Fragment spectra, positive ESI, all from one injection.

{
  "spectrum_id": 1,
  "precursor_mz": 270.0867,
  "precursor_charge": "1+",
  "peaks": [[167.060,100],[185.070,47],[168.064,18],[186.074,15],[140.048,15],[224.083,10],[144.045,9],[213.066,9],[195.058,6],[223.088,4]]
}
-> Ion C14H12N3O3+, likely [M+H]+ of C14H11N3O3; structure open. Estimated probability 0.96. Observed at 4.6 min.
Assigned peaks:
  m/z 224.083 C13H10N3O+ loss of CH2O2
  m/z 213.066 C12H9N2O2+ loss of C2H3NO
  m/z 195.058 C12H7N2O+ loss of C2H5NO2
  m/z 185.070 C11H9N2O+ loss of C3H3NO2
  m/z 167.060 C11H7N2+
  m/z 144.045 C9H6NO+
  m/z 140.048 C10H6N+
Possible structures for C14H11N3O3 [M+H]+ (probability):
  0.09 O=C(O)CNC(=O)c1cc2c(cn1)[nH]c1ccccc12 (in silico)
  0.08 O=C(O)CNC(=O)c1nccc2c1[nH]c1ccccc12 (in silico)
  0.83 not listed

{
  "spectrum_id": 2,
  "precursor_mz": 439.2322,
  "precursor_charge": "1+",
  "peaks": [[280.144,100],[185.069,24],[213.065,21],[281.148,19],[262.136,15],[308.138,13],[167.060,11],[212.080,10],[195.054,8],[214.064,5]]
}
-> Ion C24H31N4O4+, likely [M+H]+ of C24H30N4O4; structure open. Estimated probability 0.96. Observed at 6.3 min.
Assigned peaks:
  m/z 308.138 C18H18N3O2+
  m/z 280.144 C17H18N3O+
  m/z 262.136 C17H16N3+
  m/z 213.065 C12H9N2O2+
  m/z 212.080 C12H10N3O+
  m/z 195.054 C12H7N2O+
  m/z 185.069 C11H9N2O+
  m/z 167.060 C11H7N2+

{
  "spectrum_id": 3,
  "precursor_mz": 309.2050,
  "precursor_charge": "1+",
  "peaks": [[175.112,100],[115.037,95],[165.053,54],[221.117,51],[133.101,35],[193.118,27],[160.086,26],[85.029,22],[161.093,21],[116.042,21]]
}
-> Ion formula C18H29O4+; adduct and structure open. Estimated probability 0.92. Observed at 6.7 min.
Assigned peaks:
  m/z 221.117 C13H17O3+ loss of C5H12O
  m/z 175.112 C12H15O+
  m/z 165.053 C9H9O3+
  m/z 133.101 C10H13+
  m/z 115.037 C5H7O3+
  m/z 85.029 C4H5O2+
Possible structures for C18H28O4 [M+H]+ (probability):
  0.14 CCC(C)(C)C(=O)OC12CC3(C)CC(CC(C)(C3)C1)OC2=O
  0.08 CCC(C)(C)C(=O)OC12CC3CC(C)(CC(C)(C1)OC3=O)C2
  0.05 CCC(C)(C)C(=O)OC12CC3CC(C)(C1)CC(C)(C2)C(=O)O3
  0.73 not listed

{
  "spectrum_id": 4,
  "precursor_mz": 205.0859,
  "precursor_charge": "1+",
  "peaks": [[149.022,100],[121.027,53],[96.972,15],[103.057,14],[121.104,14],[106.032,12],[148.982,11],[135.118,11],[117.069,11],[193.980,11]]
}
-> Ion formula C12H13O3+; adduct and structure open. Estimated probability 0.97. Observed at 7.1 min.
Assigned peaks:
  m/z 149.022 C8H5O3+ loss of C4H8
  m/z 121.027 C7H5O2+ loss of C5H8O
  m/z 117.069 C9H9+ loss of C3H4O3

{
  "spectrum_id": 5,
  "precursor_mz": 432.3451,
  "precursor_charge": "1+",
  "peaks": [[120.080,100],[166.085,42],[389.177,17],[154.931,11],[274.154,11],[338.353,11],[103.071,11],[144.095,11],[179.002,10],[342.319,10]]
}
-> Ion formula C27H46NO3+; adduct and structure open. Estimated probability 0.92. Observed at 9.1 min.
Assigned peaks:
  m/z 342.319 C24H40N+ loss of C3H6O3
  m/z 166.085 C9H12NO2+
  m/z 120.080 C8H10N+

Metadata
Source given for the study: environmental samples
Mass spectrometer: maXis
Preparation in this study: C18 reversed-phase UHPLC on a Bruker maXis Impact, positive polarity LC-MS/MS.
Setting: cave
Material: bacterial isolate
Dataset: Cave Bacteria Metabolic Profiling
Repository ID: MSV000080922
